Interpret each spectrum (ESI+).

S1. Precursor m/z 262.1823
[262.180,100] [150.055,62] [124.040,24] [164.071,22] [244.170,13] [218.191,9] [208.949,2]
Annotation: Ion formula C16H24NO2+; adduct and structure open. Confidence 1.00. RT = 2860 s.
Annotated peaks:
- m/z 124.040 C6H6NO2+
- m/z 150.055 C8H8NO2+
- m/z 164.071 C9H10NO2+ (loss of C7H14)
- m/z 218.191 C15H24N+ (loss of CO2)
- m/z 244.170 C16H22NO+ (loss of H2O)
- m/z 262.180 C16H24NO2+ (precursor)

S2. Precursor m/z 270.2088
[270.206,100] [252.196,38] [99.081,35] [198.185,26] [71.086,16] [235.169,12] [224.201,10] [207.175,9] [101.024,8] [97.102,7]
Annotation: Ion formula C15H28NO3+; adduct and structure open. Confidence 0.99. RT = 2860 s.
Annotated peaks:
- m/z 71.086 C5H11+
- m/z 97.102 C7H13+
- m/z 99.081 C6H11O+
- m/z 101.024 C4H5O3+
- m/z 198.185 C12H24NO+ (loss of C3H4O2)
- m/z 207.175 C14H23O+ (loss of CH5NO2)
- m/z 224.201 C14H26NO+ (loss of CH2O2)
- m/z 235.169 C15H23O2+ (loss of H2O + NH3)
- m/z 252.196 C15H26NO2+ (loss of H2O)
- m/z 270.206 C15H28NO3+ (precursor)

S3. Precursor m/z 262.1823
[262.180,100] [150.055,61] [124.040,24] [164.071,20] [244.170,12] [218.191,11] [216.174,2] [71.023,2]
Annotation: Ion formula C16H24NO2+; adduct and structure open. Confidence 1.00. RT = 2861 s.
Annotated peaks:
- m/z 124.040 C6H6NO2+
- m/z 150.055 C8H8NO2+
- m/z 164.071 C9H10NO2+ (loss of C7H14)
- m/z 218.191 C15H24N+ (loss of CO2)
- m/z 244.170 C16H22NO+ (loss of H2O)
- m/z 262.180 C16H24NO2+ (precursor)

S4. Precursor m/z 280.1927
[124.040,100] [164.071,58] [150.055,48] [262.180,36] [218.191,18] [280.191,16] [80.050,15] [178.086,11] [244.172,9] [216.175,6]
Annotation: Ion formula C16H26NO3+; adduct and structure open. Confidence 1.00. RT = 2861 s.
Annotated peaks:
- m/z 80.050 C5H6N+
- m/z 124.040 C6H6NO2+
- m/z 150.055 C8H8NO2+
- m/z 164.071 C9H10NO2+
- m/z 178.086 C10H12NO2+
- m/z 216.175 C15H22N+ (loss of CH2O2 + H2O)
- m/z 218.191 C15H24N+ (loss of CH2O3)
- m/z 244.172 C16H22NO+ (loss of 2 H2O)
- m/z 262.180 C16H24NO2+ (loss of H2O)
- m/z 280.191 C16H26NO3+ (precursor)

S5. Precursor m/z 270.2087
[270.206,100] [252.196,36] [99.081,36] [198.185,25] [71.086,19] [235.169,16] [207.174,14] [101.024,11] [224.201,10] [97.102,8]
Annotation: Ion formula C15H28NO3+; adduct and structure open. Confidence 0.99. RT = 2862 s.
Annotated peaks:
- m/z 71.086 C5H11+
- m/z 97.102 C7H13+
- m/z 99.081 C6H11O+
- m/z 101.024 C4H5O3+
- m/z 198.185 C12H24NO+ (loss of C3H4O2)
- m/z 207.174 C14H23O+ (loss of CH5NO2)
- m/z 224.201 C14H26NO+ (loss of CH2O2)
- m/z 235.169 C15H23O2+ (loss of H2O + NH3)
- m/z 252.196 C15H26NO2+ (loss of H2O)
- m/z 270.206 C15H28NO3+ (precursor)

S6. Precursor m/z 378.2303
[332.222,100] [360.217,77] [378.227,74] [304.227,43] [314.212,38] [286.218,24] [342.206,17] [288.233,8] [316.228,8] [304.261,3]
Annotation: C21H32NO5+; most likely C21H31NO5 as [M+H]+. No structure assigned. Confidence 0.89. RT = 2862 s.
Annotated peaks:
- m/z 286.218 C19H28NO+ (loss of C2H4O4)
- m/z 288.233 C19H30NO+ (loss of C2H2O4)
- m/z 304.227 C19H30NO2+ (loss of C2H2O3)
- m/z 314.212 C20H28NO2+ (loss of CH2O2 + H2O)
- m/z 316.228 C20H30NO2+ (loss of CH2O3)
- m/z 332.222 C20H30NO3+ (loss of CH2O2)
- m/z 342.206 C21H28NO3+ (loss of 2 H2O)
- m/z 360.217 C21H30NO4+ (loss of H2O)
- m/z 378.227 C21H32NO5+ (precursor)

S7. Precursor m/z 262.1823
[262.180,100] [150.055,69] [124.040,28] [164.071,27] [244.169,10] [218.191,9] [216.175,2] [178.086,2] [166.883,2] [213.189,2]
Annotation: Ion formula C16H24NO2+; adduct and structure open. Confidence 1.00. RT = 2862 s.
Annotated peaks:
- m/z 124.040 C6H6NO2+
- m/z 150.055 C8H8NO2+
- m/z 164.071 C9H10NO2+ (loss of C7H14)
- m/z 218.191 C15H24N+ (loss of CO2)
- m/z 244.169 C16H22NO+ (loss of H2O)
- m/z 262.180 C16H24NO2+ (precursor)

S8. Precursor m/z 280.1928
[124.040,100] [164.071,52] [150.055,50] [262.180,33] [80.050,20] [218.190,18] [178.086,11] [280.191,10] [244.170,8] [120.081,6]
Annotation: Ion formula C16H26NO3+; adduct and structure open. Confidence 1.00. RT = 2863 s.
Annotated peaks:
- m/z 80.050 C5H6N+
- m/z 120.081 C8H10N+
- m/z 124.040 C6H6NO2+
- m/z 150.055 C8H8NO2+
- m/z 164.071 C9H10NO2+
- m/z 178.086 C10H12NO2+
- m/z 218.190 C15H24N+ (loss of CH2O3)
- m/z 244.170 C16H22NO+ (loss of 2 H2O)
- m/z 262.180 C16H24NO2+ (loss of H2O)
- m/z 280.191 C16H26NO3+ (precursor)

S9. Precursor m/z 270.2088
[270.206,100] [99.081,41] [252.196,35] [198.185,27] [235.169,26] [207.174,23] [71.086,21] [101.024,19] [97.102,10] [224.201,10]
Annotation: Ion formula C15H28NO3+; adduct and structure open. Confidence 0.99. RT = 2864 s.
Annotated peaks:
- m/z 71.086 C5H11+
- m/z 97.102 C7H13+
- m/z 99.081 C6H11O+
- m/z 101.024 C4H5O3+
- m/z 198.185 C12H24NO+ (loss of C3H4O2)
- m/z 207.174 C14H23O+ (loss of CH5NO2)
- m/z 224.201 C14H26NO+ (loss of CH2O2)
- m/z 235.169 C15H23O2+ (loss of H2O + NH3)
- m/z 252.196 C15H26NO2+ (loss of H2O)
- m/z 270.206 C15H28NO3+ (precursor)

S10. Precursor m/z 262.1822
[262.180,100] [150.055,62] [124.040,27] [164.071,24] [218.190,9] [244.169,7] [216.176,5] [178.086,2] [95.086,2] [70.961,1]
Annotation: Ion formula C16H24NO2+; adduct and structure open. Confidence 1.00. RT = 2864 s.
Annotated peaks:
- m/z 124.040 C6H6NO2+
- m/z 150.055 C8H8NO2+
- m/z 164.071 C9H10NO2+ (loss of C7H14)
- m/z 216.176 C15H22N+ (loss of CH2O2)
- m/z 218.190 C15H24N+ (loss of CO2)
- m/z 244.169 C16H22NO+ (loss of H2O)
- m/z 262.180 C16H24NO2+ (precursor)

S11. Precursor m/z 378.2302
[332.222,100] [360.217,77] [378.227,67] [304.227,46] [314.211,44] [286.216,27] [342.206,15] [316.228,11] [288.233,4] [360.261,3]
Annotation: C21H32NO5+; most likely C21H31NO5 as [M+H]+. No structure assigned. Confidence 0.89. RT = 2864 s.
Annotated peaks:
- m/z 286.216 C19H28NO+ (loss of C2H4O4)
- m/z 304.227 C19H30NO2+ (loss of C2H2O3)
- m/z 314.211 C20H28NO2+ (loss of CH2O2 + H2O)
- m/z 316.228 C20H30NO2+ (loss of CH2O3)
- m/z 332.222 C20H30NO3+ (loss of CH2O2)
- m/z 342.206 C21H28NO3+ (loss of 2 H2O)
- m/z 360.217 C21H30NO4+ (loss of H2O)
- m/z 378.227 C21H32NO5+ (precursor)

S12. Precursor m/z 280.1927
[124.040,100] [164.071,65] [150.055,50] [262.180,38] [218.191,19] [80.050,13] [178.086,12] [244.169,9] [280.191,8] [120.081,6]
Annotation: Ion formula C16H26NO3+; adduct and structure open. Confidence 1.00. RT = 2864 s.
Annotated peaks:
- m/z 80.050 C5H6N+
- m/z 120.081 C8H10N+
- m/z 124.040 C6H6NO2+
- m/z 150.055 C8H8NO2+
- m/z 164.071 C9H10NO2+
- m/z 178.086 C10H12NO2+
- m/z 218.191 C15H24N+ (loss of CH2O3)
- m/z 244.169 C16H22NO+ (loss of 2 H2O)
- m/z 262.180 C16H24NO2+ (loss of H2O)
- m/z 280.191 C16H26NO3+ (precursor)

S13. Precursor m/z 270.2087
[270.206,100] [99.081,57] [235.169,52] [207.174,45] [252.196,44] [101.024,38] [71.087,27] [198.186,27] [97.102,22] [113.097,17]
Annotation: Ion formula C15H28NO3+; adduct and structure open. Confidence 0.99. RT = 2865 s.
Annotated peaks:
- m/z 71.087 C5H11+
- m/z 97.102 C7H13+
- m/z 99.081 C6H11O+
- m/z 101.024 C4H5O3+
- m/z 113.097 C7H13O+
- m/z 198.186 C12H24NO+ (loss of C3H4O2)
- m/z 207.174 C14H23O+ (loss of CH5NO2)
- m/z 235.169 C15H23O2+ (loss of H2O + NH3)
- m/z 252.196 C15H26NO2+ (loss of H2O)
- m/z 270.206 C15H28NO3+ (precursor)

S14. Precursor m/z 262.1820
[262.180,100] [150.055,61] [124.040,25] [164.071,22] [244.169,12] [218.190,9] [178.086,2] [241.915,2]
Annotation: Ion formula C16H24NO2+; adduct and structure open. Confidence 1.00. RT = 2865 s.
Annotated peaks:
- m/z 124.040 C6H6NO2+
- m/z 150.055 C8H8NO2+
- m/z 164.071 C9H10NO2+ (loss of C7H14)
- m/z 218.190 C15H24N+ (loss of CO2)
- m/z 244.169 C16H22NO+ (loss of H2O)
- m/z 262.180 C16H24NO2+ (precursor)

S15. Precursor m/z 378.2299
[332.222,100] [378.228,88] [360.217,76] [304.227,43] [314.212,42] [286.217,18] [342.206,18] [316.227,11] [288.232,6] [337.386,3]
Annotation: C21H32NO5+; most likely C21H31NO5 as [M+H]+. No structure assigned. Confidence 0.89. RT = 2865 s.
Annotated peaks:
- m/z 286.217 C19H28NO+ (loss of C2H4O4)
- m/z 288.232 C19H30NO+ (loss of C2H2O4)
- m/z 304.227 C19H30NO2+ (loss of C2H2O3)
- m/z 314.212 C20H28NO2+ (loss of CH2O2 + H2O)
- m/z 316.227 C20H30NO2+ (loss of CH2O3)
- m/z 332.222 C20H30NO3+ (loss of CH2O2)
- m/z 342.206 C21H28NO3+ (loss of 2 H2O)
- m/z 360.217 C21H30NO4+ (loss of H2O)
- m/z 378.228 C21H32NO5+ (precursor)

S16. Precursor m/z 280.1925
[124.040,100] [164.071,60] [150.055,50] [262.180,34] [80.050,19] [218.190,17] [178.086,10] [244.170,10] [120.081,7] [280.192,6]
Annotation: Ion formula C16H26NO3+; adduct and structure open. Confidence 1.00. RT = 2865 s.
Annotated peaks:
- m/z 80.050 C5H6N+
- m/z 120.081 C8H10N+
- m/z 124.040 C6H6NO2+
- m/z 150.055 C8H8NO2+
- m/z 164.071 C9H10NO2+
- m/z 178.086 C10H12NO2+
- m/z 218.190 C15H24N+ (loss of CH2O3)
- m/z 244.170 C16H22NO+ (loss of 2 H2O)
- m/z 262.180 C16H24NO2+ (loss of H2O)
- m/z 280.192 C16H26NO3+ (precursor)

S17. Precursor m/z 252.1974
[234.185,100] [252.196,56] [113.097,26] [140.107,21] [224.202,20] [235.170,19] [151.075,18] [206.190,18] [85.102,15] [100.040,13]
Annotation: Ion formula C15H26NO2+; adduct and structure open. Confidence 0.99. RT = 2866 s.
Annotated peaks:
- m/z 85.102 C6H13+
- m/z 100.040 C4H6NO2+
- m/z 113.097 C7H13O+
- m/z 140.107 C8H14NO+
- m/z 151.075 C9H11O2+
- m/z 206.190 C14H24N+ (loss of CH2O2)
- m/z 224.202 C14H26NO+ (loss of CO)
- m/z 234.185 C15H24NO+ (loss of H2O)
- m/z 235.170 C15H23O2+ (loss of NH3)
- m/z 252.196 C15H26NO2+ (precursor)

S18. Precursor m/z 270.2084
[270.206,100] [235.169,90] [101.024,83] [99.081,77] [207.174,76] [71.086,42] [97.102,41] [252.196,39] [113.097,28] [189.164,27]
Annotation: Ion formula probably C15H28NO3+. Confidence 0.79. RT = 2867 s.
Annotated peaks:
- m/z 71.086 C5H11+
- m/z 97.102 C7H13+
- m/z 99.081 C6H11O+
- m/z 101.024 C4H5O3+
- m/z 113.097 C7H13O+
- m/z 189.164 C14H21+ (loss of CH7NO3)
- m/z 207.174 C14H23O+ (loss of CH5NO2)
- m/z 235.169 C15H23O2+ (loss of H2O + NH3)
- m/z 252.196 C15H26NO2+ (loss of H2O)
- m/z 270.206 C15H28NO3+ (precursor)

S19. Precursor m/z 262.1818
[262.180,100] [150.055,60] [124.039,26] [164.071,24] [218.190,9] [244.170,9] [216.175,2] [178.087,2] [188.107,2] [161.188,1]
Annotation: Ion formula C16H24NO2+; adduct and structure open. Confidence 1.00. RT = 2867 s.
Annotated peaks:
- m/z 124.039 C6H6NO2+
- m/z 150.055 C8H8NO2+
- m/z 164.071 C9H10NO2+ (loss of C7H14)
- m/z 218.190 C15H24N+ (loss of CO2)
- m/z 244.170 C16H22NO+ (loss of H2O)
- m/z 262.180 C16H24NO2+ (precursor)

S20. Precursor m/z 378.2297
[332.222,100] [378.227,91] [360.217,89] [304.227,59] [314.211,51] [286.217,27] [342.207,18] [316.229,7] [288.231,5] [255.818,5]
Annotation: C21H32NO5+; most likely C21H31NO5 as [M+H]+. No structure assigned. Confidence 0.89. RT = 2867 s.
Annotated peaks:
- m/z 286.217 C19H28NO+ (loss of C2H4O4)
- m/z 288.231 C19H30NO+ (loss of C2H2O4)
- m/z 304.227 C19H30NO2+ (loss of C2H2O3)
- m/z 314.211 C20H28NO2+ (loss of CH2O2 + H2O)
- m/z 316.229 C20H30NO2+ (loss of CH2O3)
- m/z 332.222 C20H30NO3+ (loss of CH2O2)
- m/z 342.207 C21H28NO3+ (loss of 2 H2O)
- m/z 360.217 C21H30NO4+ (loss of H2O)
- m/z 378.227 C21H32NO5+ (precursor)

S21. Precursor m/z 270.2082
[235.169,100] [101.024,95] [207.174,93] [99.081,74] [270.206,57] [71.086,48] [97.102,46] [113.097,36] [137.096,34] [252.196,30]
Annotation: Ion formula probably C15H28NO3+. Confidence 0.79. RT = 2868 s.
Annotated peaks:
- m/z 71.086 C5H11+
- m/z 97.102 C7H13+
- m/z 99.081 C6H11O+
- m/z 101.024 C4H5O3+
- m/z 113.097 C7H13O+
- m/z 137.096 C9H13O+
- m/z 207.174 C14H23O+ (loss of CH5NO2)
- m/z 235.169 C15H23O2+ (loss of H2O + NH3)
- m/z 252.196 C15H26NO2+ (loss of H2O)
- m/z 270.206 C15H28NO3+ (precursor)

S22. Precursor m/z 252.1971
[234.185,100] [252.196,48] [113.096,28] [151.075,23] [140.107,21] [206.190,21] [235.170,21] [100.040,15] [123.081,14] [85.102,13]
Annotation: Ion formula C15H26NO2+; adduct and structure open. Confidence 0.99. RT = 2869 s.
Annotated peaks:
- m/z 85.102 C6H13+
- m/z 100.040 C4H6NO2+
- m/z 113.096 C7H13O+
- m/z 123.081 C8H11O+
- m/z 140.107 C8H14NO+
- m/z 151.075 C9H11O2+
- m/z 206.190 C14H24N+ (loss of CH2O2)
- m/z 234.185 C15H24NO+ (loss of H2O)
- m/z 235.170 C15H23O2+ (loss of NH3)
- m/z 252.196 C15H26NO2+ (precursor)

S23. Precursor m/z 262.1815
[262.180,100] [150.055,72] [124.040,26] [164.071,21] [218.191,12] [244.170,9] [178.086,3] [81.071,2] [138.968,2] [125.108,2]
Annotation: Ion formula C16H24NO2+; adduct and structure open. Confidence 1.00. RT = 2869 s.
Annotated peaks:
- m/z 124.040 C6H6NO2+
- m/z 150.055 C8H8NO2+
- m/z 164.071 C9H10NO2+ (loss of C7H14)
- m/z 178.086 C10H12NO2+ (loss of C6H12)
- m/z 218.191 C15H24N+ (loss of CO2)
- m/z 244.170 C16H22NO+ (loss of H2O)
- m/z 262.180 C16H24NO2+ (precursor)

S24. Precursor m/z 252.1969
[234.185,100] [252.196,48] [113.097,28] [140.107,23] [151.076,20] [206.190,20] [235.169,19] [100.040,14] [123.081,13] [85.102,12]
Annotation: Ion formula C15H26NO2+; adduct and structure open. Confidence 0.99. RT = 2870 s.
Annotated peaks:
- m/z 85.102 C6H13+
- m/z 100.040 C4H6NO2+
- m/z 113.097 C7H13O+
- m/z 123.081 C8H11O+
- m/z 140.107 C8H14NO+
- m/z 151.076 C9H11O2+
- m/z 206.190 C14H24N+ (loss of CH2O2)
- m/z 234.185 C15H24NO+ (loss of H2O)
- m/z 235.169 C15H23O2+ (loss of NH3)
- m/z 252.196 C15H26NO2+ (precursor)

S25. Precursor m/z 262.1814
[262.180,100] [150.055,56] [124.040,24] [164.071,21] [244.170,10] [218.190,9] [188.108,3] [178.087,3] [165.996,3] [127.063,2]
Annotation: Ion formula C16H24NO2+; adduct and structure open. Confidence 1.00. RT = 2870 s.
Annotated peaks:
- m/z 124.040 C6H6NO2+
- m/z 150.055 C8H8NO2+
- m/z 164.071 C9H10NO2+ (loss of C7H14)
- m/z 178.087 C10H12NO2+ (loss of C6H12)
- m/z 188.108 C12H14NO+ (loss of C4H10O)
- m/z 218.190 C15H24N+ (loss of CO2)
- m/z 244.170 C16H22NO+ (loss of H2O)
- m/z 262.180 C16H24NO2+ (precursor)

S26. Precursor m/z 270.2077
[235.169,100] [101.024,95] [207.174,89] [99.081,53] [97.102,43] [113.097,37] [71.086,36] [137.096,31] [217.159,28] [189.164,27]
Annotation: Ion formula C15H28NO3+; adduct and structure open. Confidence 0.99. RT = 2871 s.
Annotated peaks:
- m/z 71.086 C5H11+
- m/z 97.102 C7H13+
- m/z 99.081 C6H11O+
- m/z 101.024 C4H5O3+
- m/z 113.097 C7H13O+
- m/z 137.096 C9H13O+
- m/z 189.164 C14H21+ (loss of CH7NO3)
- m/z 207.174 C14H23O+ (loss of CH5NO2)
- m/z 217.159 C15H21O+ (loss of 2 H2O + NH3)
- m/z 235.169 C15H23O2+ (loss of H2O + NH3)

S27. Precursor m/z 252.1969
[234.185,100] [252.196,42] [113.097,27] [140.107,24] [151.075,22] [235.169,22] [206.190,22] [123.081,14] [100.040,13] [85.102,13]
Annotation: Ion formula C15H26NO2+; adduct and structure open. Confidence 0.99. RT = 2871 s.
Annotated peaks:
- m/z 85.102 C6H13+
- m/z 100.040 C4H6NO2+
- m/z 113.097 C7H13O+
- m/z 123.081 C8H11O+
- m/z 140.107 C8H14NO+
- m/z 151.075 C9H11O2+
- m/z 206.190 C14H24N+ (loss of CH2O2)
- m/z 234.185 C15H24NO+ (loss of H2O)
- m/z 235.169 C15H23O2+ (loss of NH3)
- m/z 252.196 C15H26NO2+ (precursor)

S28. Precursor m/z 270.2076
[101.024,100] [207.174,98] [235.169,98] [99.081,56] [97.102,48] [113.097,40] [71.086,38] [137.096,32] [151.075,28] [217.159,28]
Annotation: Ion formula C15H28NO3+; adduct and structure open. Confidence 0.99. RT = 2872 s.
Annotated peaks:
- m/z 71.086 C5H11+
- m/z 97.102 C7H13+
- m/z 99.081 C6H11O+
- m/z 101.024 C4H5O3+
- m/z 113.097 C7H13O+
- m/z 137.096 C9H13O+
- m/z 207.174 C14H23O+ (loss of CH5NO2)
- m/z 217.159 C15H21O+ (loss of 2 H2O + NH3)
- m/z 235.169 C15H23O2+ (loss of H2O + NH3)

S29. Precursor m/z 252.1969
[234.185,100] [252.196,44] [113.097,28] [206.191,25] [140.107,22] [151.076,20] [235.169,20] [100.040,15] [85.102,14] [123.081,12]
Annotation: Ion formula C15H26NO2+; adduct and structure open. Confidence 0.99. RT = 2873 s.
Annotated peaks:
- m/z 85.102 C6H13+
- m/z 100.040 C4H6NO2+
- m/z 113.097 C7H13O+
- m/z 123.081 C8H11O+
- m/z 140.107 C8H14NO+
- m/z 151.076 C9H11O2+
- m/z 206.191 C14H24N+ (loss of CH2O2)
- m/z 234.185 C15H24NO+ (loss of H2O)
- m/z 235.169 C15H23O2+ (loss of NH3)
- m/z 252.196 C15H26NO2+ (precursor)

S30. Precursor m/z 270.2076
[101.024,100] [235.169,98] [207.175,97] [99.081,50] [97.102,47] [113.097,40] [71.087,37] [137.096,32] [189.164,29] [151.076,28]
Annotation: Ion formula C15H28NO3+; adduct and structure open. Confidence 0.99. RT = 2874 s.
Annotated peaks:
- m/z 71.087 C5H11+
- m/z 97.102 C7H13+
- m/z 99.081 C6H11O+
- m/z 101.024 C4H5O3+
- m/z 113.097 C7H13O+
- m/z 137.096 C9H13O+
- m/z 189.164 C14H21+ (loss of CH7NO3)
- m/z 207.175 C14H23O+ (loss of CH5NO2)
- m/z 235.169 C15H23O2+ (loss of H2O + NH3)

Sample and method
Organism: Streptomyces coelicolor
Acquired on: Diones UltiMate 3000
Preparation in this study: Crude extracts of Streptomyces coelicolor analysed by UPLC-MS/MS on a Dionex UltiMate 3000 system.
Dataset: Streptomyces data August 2019
Accession: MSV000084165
